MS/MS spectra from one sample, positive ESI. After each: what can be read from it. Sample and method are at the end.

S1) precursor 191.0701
[77.039] 0.023
[79.055] 0.028
[91.055] 0.033
[95.050] 0.041 C6H7O+ (loss of C5H4O2)
[103.055] 0.087 C8H7+ (loss of C3H4O3)
[119.086] 0.069 C9H11+ (loss of C2O3)
[131.049] 0.295 C9H7O+ (loss of C2H4O2)
[132.057] 0.029
[135.080] 0.025
[149.060] 0.025
[159.044] 1.000 C10H7O2+ (loss of CH4O)
[177.054] 0.033
[191.070] 0.721 precursor
Interpretation: Ion formula C11H11O3+; adduct and structure open. Estimated probability 1.00. tR 4.2 min.

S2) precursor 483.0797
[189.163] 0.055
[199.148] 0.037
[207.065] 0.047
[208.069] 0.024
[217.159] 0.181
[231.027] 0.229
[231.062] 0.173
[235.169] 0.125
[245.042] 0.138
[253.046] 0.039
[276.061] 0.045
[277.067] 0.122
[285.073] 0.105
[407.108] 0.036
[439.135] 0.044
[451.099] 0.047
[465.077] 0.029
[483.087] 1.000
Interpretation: No annotation. tR 4.2 min.

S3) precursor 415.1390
[91.055] 0.023
[119.086] 0.024
[131.049] 0.052 C9H7O+
[147.044] 0.146 C9H7O2+
[159.044] 0.369 C10H7O2+
[165.055] 0.030
[175.039] 0.287 C10H7O3+
[177.055] 0.028
[189.055] 0.191 C11H9O3+
[190.062] 0.077
[191.070] 1.000 C11H11O3+
[193.049] 0.237 C10H9O4+
[207.065] 0.438 C11H11O4+
[277.086] 0.028
[305.080] 0.029
[365.102] 0.134 C21H17O6+ (loss of CH6O2)
[397.128] 0.200 C22H21O7+ (loss of H2O)
[415.138] 0.047 precursor
Interpretation: Ion formula C22H23O8+; adduct and structure open. Estimated probability 1.00. tR 4.2 min.

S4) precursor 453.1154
[171.041] 0.123 C9H8NaO2+
[197.021] 0.235 C10H6NaO3+
[198.029] 0.982 C10H7NaO3+•
[201.052] 0.190 C10H10NaO3+
[202.060] 0.815 C10H11NaO3+•
[215.032] 0.181 C10H8NaO4+
[228.040] 0.157 C11H9NaO4+•
[229.047] 0.358 C11H10NaO4+
[230.055] 0.936 C11H11NaO4+•
[247.057] 0.126 C11H12NaO5+
[248.065] 1.000 C11H13NaO5+•
[377.100] 0.405 C20H18NaO6+ (loss of C2H4O3)
[403.079] 0.502
[407.110] 0.836 C21H20NaO7+ (loss of CH2O2)
[409.125] 0.673 C21H22NaO7+ (loss of CO2)
[421.090] 0.371 C21H18NaO8+ (loss of CH4O)
[435.105] 0.502 C22H20NaO8+ (loss of H2O)
[453.115] 0.996 precursor
Interpretation: C22H22NaO9+; most likely C22H22O9 as [M+Na]+. No structure assigned. Estimated probability 0.99. tR 4.2 min.

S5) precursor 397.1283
[131.049] 0.063 C9H7O+
[159.044] 0.488 C10H7O2+
[175.039] 0.117 C10H7O3+
[189.054] 0.266 C11H9O3+
[190.062] 0.143 C11H10O3+•
[191.070] 1.000 C11H11O3+
[193.049] 0.058 C10H9O4+
[207.065] 0.106 C11H11O4+
[277.086] 0.084 C18H13O3+
[287.070] 0.092 C19H11O3+
[305.080] 0.100
[315.065] 0.082
[319.096] 0.087
[333.075] 0.066
[337.106] 0.089
[347.091] 0.262
[365.102] 0.138 C21H17O6+ (loss of CH4O)
[397.128] 0.061 precursor
Interpretation: Ion formula C22H21O7+; adduct and structure open. Estimated probability 0.97. tR 4.2 min.
Chance of each structure for C22H20O7 [M+H]+: Preussomerin YT2, COC1CCC23Oc4cccc5c4C(Oc4ccc(O)c1c42)(O3)C(OC)CC5=O, p=13% | COC(=O)C1=COC2OC3C(=Cc4ccc(C)c(OC)c4)C(=O)OC34C=CC1C24, p=3% | none of these, p=84%

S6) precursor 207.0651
[91.055] 0.138 C7H7+
[119.049] 0.161 C8H7O+ (loss of C3H4O3)
[129.034] 0.032
[147.044] 1.000 C9H7O2+ (loss of C2H4O2)
[151.075] 0.023
[165.055] 0.311 C9H9O3+ (loss of C2H2O)
[175.039] 0.791 C10H7O3+ (loss of CH4O)
[179.070] 0.038
[193.049] 0.587 C10H9O4+ (loss of CH2)
[207.065] 0.455 precursor
Interpretation: Ion formula C11H11O4+; adduct and structure open. Estimated probability 1.00. tR 4.3 min.

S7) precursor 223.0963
[91.055] 0.037
[103.055] 0.129 C8H7+
[107.049] 0.026
[123.081] 0.068 C8H11O+
[131.049] 0.730 C9H7O+ (loss of C3H8O3)
[159.044] 0.420 C10H7O2+ (loss of C2H8O2)
[163.075] 0.065 C10H11O2+ (loss of C2H4O2)
[173.023] 0.029
[177.054] 1.000 C10H9O3+ (loss of C2H6O)
[191.034] 0.024
[191.070] 0.608 C11H11O3+ (loss of CH4O)
[223.096] 0.191 precursor
Interpretation: C12H15O4+; most likely C12H14O4 as [M+H]+. No structure assigned. Estimated probability 0.91. tR 4.3 min.
Chance of each structure for C12H14O4 [M+H]+: dimethyl 2-benzylpropanedioate, COC(=O)C(Cc1ccccc1)C(=O)OC, p=6% | dimethyl 3,3a,6,6a-tetrahydropentalene-1,4-dicarboxylate, COC(=O)C1=CCC2C(C(=O)OC)=CCC12, p=4% | none of these, p=90%

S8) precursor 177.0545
[77.039] 0.020
[91.055] 0.183 C7H7+ (loss of C3H2O3)
[93.070] 0.481 C7H9+ (loss of C3O3)
[95.050] 0.075 C6H7O+ (loss of C4H2O2)
[103.055] 0.038
[105.070] 0.049 C8H9+ (loss of C2O3)
[117.070] 0.022
[121.065] 0.271 C8H9O+ (loss of C2O2)
[128.951] 0.027
[131.049] 0.045 C9H7O+ (loss of CH2O2)
[149.060] 1.000 C9H9O2+ (loss of CO)
[159.044] 0.022
[177.055] 0.321 precursor
Interpretation: Ion formula C10H9O3+; adduct and structure open. Estimated probability 1.00. tR 4.3 min.

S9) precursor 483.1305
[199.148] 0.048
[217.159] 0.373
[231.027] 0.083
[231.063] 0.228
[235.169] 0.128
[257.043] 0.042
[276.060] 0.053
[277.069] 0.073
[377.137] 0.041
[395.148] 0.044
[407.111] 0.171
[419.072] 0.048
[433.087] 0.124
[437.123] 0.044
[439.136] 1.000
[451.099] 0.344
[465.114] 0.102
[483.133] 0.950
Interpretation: Not annotated. tR 4.3 min.

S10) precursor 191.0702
[77.039] 0.022
[79.055] 0.030
[91.055] 0.030
[95.050] 0.042 C6H7O+ (loss of C5H4O2)
[103.055] 0.085 C8H7+ (loss of C3H4O3)
[119.086] 0.067 C9H11+ (loss of C2O3)
[131.049] 0.284 C9H7O+ (loss of C2H4O2)
[132.057] 0.028
[135.080] 0.024
[149.060] 0.025
[159.044] 1.000 C10H7O2+ (loss of CH4O)
[177.055] 0.035
[191.070] 0.728 precursor
Interpretation: Ion formula C11H11O3+; adduct and structure open. Estimated probability 1.00. tR 4.3 min.

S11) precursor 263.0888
[199.037] 0.586
[203.068] 0.094 C10H12NaO3+ (loss of C2H4O2)
[205.050] 0.067
[213.052] 0.112
[231.063] 1.000 C11H12NaO4+ (loss of CH4O)
[245.078] 0.032
[263.089] 0.214 precursor
Interpretation: Ion formula C12H16NaO5+; adduct and structure open. Another ion of the same compound would help confirm this. Estimated probability 0.96. tR 4.3 min.

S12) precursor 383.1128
[147.044] 0.092 C9H7O2+
[148.052] 0.088
[175.039] 0.250 C10H7O3+
[176.047] 1.000 C10H8O3+•
[190.062] 0.099
[221.059] 0.061 C15H9O2+
[249.054] 0.191 C16H9O3+
[263.070] 0.099 C17H11O3+
[277.049] 0.283 C17H9O4+
[277.085] 0.091
[281.081] 0.210 C17H13O4+
[291.065] 0.158 C18H11O4+ (loss of C3H8O3)
[305.080] 0.537 C19H13O4+ (loss of C2H6O3)
[309.075] 0.324 C18H13O5+ (loss of C3H6O2)
[319.060] 0.073 C19H11O5+ (loss of C2H8O2)
[323.091] 0.136
[333.075] 0.133 C20H13O5+ (loss of CH6O2)
[351.086] 0.122
Interpretation: Ion formula C21H19O7+; adduct and structure open. Estimated probability 0.99. tR 4.3 min.

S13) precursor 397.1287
[119.086] 0.036
[131.049] 0.069 C9H7O+
[159.044] 0.461 C10H7O2+
[175.039] 0.054 C10H7O3+
[189.054] 0.236 C11H9O3+
[190.062] 0.125 C11H10O3+•
[191.070] 1.000 C11H11O3+
[207.065] 0.025
[259.075] 0.020
[277.085] 0.031
[305.081] 0.028
[319.097] 0.020
[337.106] 0.022
[365.102] 0.085 C21H17O6+ (loss of CH4O)
[397.129] 0.044 precursor
Interpretation: Ion formula C22H21O7+; adduct and structure open. Estimated probability 0.99. tR 4.3 min.

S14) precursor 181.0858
[81.070] 0.031
[91.055] 0.077 C7H7+ (loss of C3H6O3)
[93.070] 0.153 C7H9+ (loss of C3H4O3)
[95.049] 0.030
[121.065] 0.664 C8H9O+ (loss of C2H4O2)
[149.059] 1.000 C9H9O2+ (loss of CH4O)
[167.070] 0.049 C9H11O3+ (loss of CH2)
Interpretation: Ion formula C10H13O3+; adduct and structure open. Estimated probability 1.00. tR 4.3 min.

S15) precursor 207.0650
[91.054] 0.123 C7H7+
[119.049] 0.151 C8H7O+ (loss of C3H4O3)
[147.044] 1.000 C9H7O2+ (loss of C2H4O2)
[165.054] 0.202 C9H9O3+ (loss of C2H2O)
[175.038] 0.589 C10H7O3+ (loss of CH4O)
[179.070] 0.027
[193.049] 0.483 C10H9O4+ (loss of CH2)
[207.064] 0.152 precursor
Interpretation: Ion formula C11H11O4+; adduct and structure open. Estimated probability 1.00. tR 4.4 min.

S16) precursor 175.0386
[91.055] 0.402 C7H7+ (loss of C3O3)
[119.049] 0.444 C8H7O+ (loss of C2O2)
[129.034] 0.022
[147.044] 1.000 C9H7O2+ (loss of CO)
[165.055] 0.136
[175.039] 0.042 precursor
Interpretation: Ion formula C10H7O3+; adduct and structure open. Estimated probability 1.00. tR 4.4 min.

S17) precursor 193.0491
[91.055] 0.107 C7H7+
[119.049] 0.133 C8H7O+ (loss of C2H2O3)
[147.044] 1.000 C9H7O2+ (loss of CH2O2)
[165.054] 0.170 C9H9O3+ (loss of CO)
[175.039] 0.516 C10H7O3+ (loss of H2O)
[193.049] 0.969 precursor
Interpretation: Ion formula C10H9O4+; adduct and structure open. Estimated probability 1.00. tR 4.4 min.

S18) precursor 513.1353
[217.084] 0.036 C11H14NaO3+
[229.047] 0.050 C11H10NaO4+
[231.026] 0.070 C10H8NaO5+
[231.062] 0.121 C11H12NaO4+
[244.033] 0.034
[245.078] 0.025
[257.042] 0.041 C12H10NaO5+
[261.073] 0.507 C12H14NaO5+
[275.052] 0.872 C12H12NaO6+
[290.076] 0.023
[419.111] 0.019
[425.157] 0.039 C22H26NaO7+ (loss of C2O4)
[437.119] 0.044
[451.137] 0.025
[469.145] 0.044
[481.111] 0.080 C23H22NaO10+ (loss of CH4O)
[495.125] 0.080
[513.137] 1.000 precursor
Interpretation: C24H26NaO11+; most likely C24H26O11 as [M+Na]+. No structure assigned. Estimated probability 0.93. tR 4.4 min.

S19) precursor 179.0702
[79.055] 0.055 C6H7+
[91.055] 1.000 C7H7+ (loss of C3H4O3)
[105.070] 0.064 C8H9+ (loss of C2H2O3)
[108.057] 0.044
[109.065] 0.046 C7H9O+ (loss of C3H2O2)
[119.049] 0.953 C8H7O+ (loss of C2H4O2)
[121.065] 0.035
[123.081] 0.114 C8H11O+ (loss of C2O2)
[136.052] 0.076
[147.044] 0.974 C9H7O2+ (loss of CH4O)
[151.075] 0.553 C9H11O2+ (loss of CO)
[164.047] 0.121 C9H8O3+•
[165.055] 0.317 C9H9O3+ (loss of CH2)
[179.070] 0.656 precursor
Interpretation: Ion formula C10H11O3+; adduct and structure open. Estimated probability 1.00. tR 4.4 min.

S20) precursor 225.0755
[91.055] 0.081 C7H7+
[119.049] 0.093 C8H7O+
[147.044] 0.786 C9H7O2+ (loss of C2H6O3)
[151.075] 0.025
[165.054] 0.284 C9H9O3+ (loss of C2H4O2)
[175.039] 1.000 C10H7O3+ (loss of CH6O2)
[179.071] 0.022
[193.049] 0.533 C10H9O4+ (loss of CH4O)
[207.065] 0.078 C11H11O4+ (loss of H2O)
Interpretation: Ion formula C11H13O5+; adduct and structure open. Estimated probability 1.00. tR 4.4 min.

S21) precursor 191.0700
[77.039] 0.023
[79.055] 0.021
[91.055] 0.069 C7H7+
[95.050] 0.031
[103.055] 0.293 C8H7+ (loss of C3H4O3)
[105.070] 0.021
[107.049] 0.033
[119.086] 0.044 C9H11+ (loss of C2O3)
[123.080] 0.068
[131.049] 1.000 C9H7O+ (loss of C2H4O2)
[132.057] 0.023
[135.080] 0.032
[149.060] 0.025
[159.044] 0.885 C10H7O2+ (loss of CH4O)
[163.075] 0.042 C10H11O2+ (loss of CO)
[177.054] 0.297 C10H9O3+ (loss of CH2)
[191.070] 0.584 precursor
Interpretation: Ion formula C11H11O3+; adduct and structure open. Estimated probability 1.00. tR 4.4 min.

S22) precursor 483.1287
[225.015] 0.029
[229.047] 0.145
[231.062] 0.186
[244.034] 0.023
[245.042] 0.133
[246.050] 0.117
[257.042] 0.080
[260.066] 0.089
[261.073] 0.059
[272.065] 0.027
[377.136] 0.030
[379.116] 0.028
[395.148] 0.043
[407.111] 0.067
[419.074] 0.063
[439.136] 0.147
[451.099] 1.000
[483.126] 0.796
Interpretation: No annotation. tR 4.4 min.

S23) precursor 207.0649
[91.055] 0.115 C7H7+
[119.049] 0.132 C8H7O+ (loss of C3H4O3)
[147.044] 1.000 C9H7O2+ (loss of C2H4O2)
[165.054] 0.145 C9H9O3+ (loss of C2H2O)
[175.039] 0.649 C10H7O3+ (loss of CH4O)
[179.070] 0.030
[193.049] 0.447 C10H9O4+ (loss of CH2)
[207.065] 0.186 precursor
Interpretation: Ion formula C11H11O4+; adduct and structure open. Estimated probability 1.00. tR 4.4 min.

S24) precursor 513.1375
[229.048] 0.039 C11H10NaO4+
[231.026] 0.067 C10H8NaO5+
[231.063] 0.105 C11H12NaO4+
[244.035] 0.073 C11H9NaO5+•
[247.058] 0.073 C11H12NaO5+
[257.043] 0.036 C12H10NaO5+
[261.073] 0.356 C12H14NaO5+
[275.052] 0.654 C12H12NaO6+
[299.784] 0.028
[421.092] 0.031 C23H17O8+ (loss of CH9NaO3)
[437.128] 0.050
[453.114] 0.032
[481.112] 0.149 C23H22NaO10+ (loss of CH4O)
[495.126] 0.057 C24H24NaO10+ (loss of H2O)
[513.137] 1.000 precursor
Interpretation: C24H26NaO11+; most likely C24H26O11 as [M+Na]+. No structure assigned. Estimated probability 0.92. tR 4.5 min.

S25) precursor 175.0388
[91.055] 0.462 C7H7+ (loss of C3O3)
[119.049] 0.479 C8H7O+ (loss of C2O2)
[147.044] 1.000 C9H7O2+ (loss of CO)
[165.055] 0.273
[175.039] 0.054 precursor
Interpretation: Ion formula C10H7O3+; adduct and structure open. Estimated probability 1.00. tR 4.5 min.

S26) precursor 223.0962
[91.055] 0.038
[103.055] 0.128 C8H7+
[107.049] 0.028
[123.081] 0.066 C8H11O+
[131.049] 0.742 C9H7O+ (loss of C3H8O3)
[159.044] 0.469 C10H7O2+ (loss of C2H8O2)
[163.075] 0.064 C10H11O2+ (loss of C2H4O2)
[173.023] 0.070
[177.054] 1.000 C10H9O3+ (loss of C2H6O)
[191.034] 0.048
[191.070] 0.625 C11H11O3+ (loss of CH4O)
[223.096] 0.207 precursor
Interpretation: C12H15O4+; most likely C12H14O4 as [M+H]+. No structure assigned. Estimated probability 0.91. tR 4.5 min.
Chance of each structure for C12H14O4 [M+H]+: dimethyl 2-benzylpropanedioate, COC(=O)C(Cc1ccccc1)C(=O)OC, p=6% | dimethyl 3,3a,6,6a-tetrahydropentalene-1,4-dicarboxylate, COC(=O)C1=CCC2C(C(=O)OC)=CCC12, p=4% | none of these, p=90%

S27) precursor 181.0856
[81.070] 0.065 C6H9+
[91.055] 0.081 C7H7+ (loss of C3H6O3)
[93.070] 0.201 C7H9+ (loss of C3H4O3)
[95.049] 0.034
[98.962] 0.028
[116.972] 0.083
[121.065] 1.000 C8H9O+ (loss of C2H4O2)
[139.988] 0.038
[149.060] 0.918 C9H9O2+ (loss of CH4O)
[167.070] 0.128 C9H11O3+ (loss of CH2)
Interpretation: Ion formula C10H13O3+; adduct and structure open. Estimated probability 1.00. tR 4.5 min.

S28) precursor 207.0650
[91.055] 0.117 C7H7+
[119.049] 0.138 C8H7O+ (loss of C3H4O3)
[147.044] 1.000 C9H7O2+ (loss of C2H4O2)
[165.054] 0.164 C9H9O3+ (loss of C2H2O)
[175.039] 0.681 C10H7O3+ (loss of CH4O)
[179.070] 0.033
[193.049] 0.480 C10H9O4+ (loss of CH2)
[207.065] 0.223 precursor
Interpretation: Ion formula C11H11O4+; adduct and structure open. Estimated probability 1.00. tR 4.5 min.

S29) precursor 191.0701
[77.039] 0.024 C6H5+
[79.055] 0.028 C6H7+
[91.055] 0.027 C7H7+
[95.050] 0.042 C6H7O+ (loss of C5H4O2)
[103.055] 0.069 C8H7+ (loss of C3H4O3)
[119.086] 0.067 C9H11+ (loss of C2O3)
[131.049] 0.229 C9H7O+ (loss of C2H4O2)
[132.057] 0.029
[135.080] 0.027 C9H11O+ (loss of C2O2)
[149.060] 0.026 C9H9O2+ (loss of C2H2O)
[159.044] 1.000 C10H7O2+ (loss of CH4O)
[191.070] 0.732 precursor
Interpretation: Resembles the [M+H-H2O]+ spectrum of Sinapyl alcohol (COc1cc(C=CCO)cc(OC)c1O, m/z 193.0859); the precursor differs by -H2. Ion formula C11H11O3+. Treat the relationship as a lead only. Co-elutes with S26, which gives this ion as a fragment: possibly formed in the source. tR 4.5 min.

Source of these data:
Source: Stachytarpheta cayennensis
MS platform: Q Exactive
Preparation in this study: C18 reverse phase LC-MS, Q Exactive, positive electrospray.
Latitude and longitude as deposited: 21.63 N, 158.04 W
Method: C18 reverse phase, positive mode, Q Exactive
Extract: methanol-water (4:1)
Material: plant
Title: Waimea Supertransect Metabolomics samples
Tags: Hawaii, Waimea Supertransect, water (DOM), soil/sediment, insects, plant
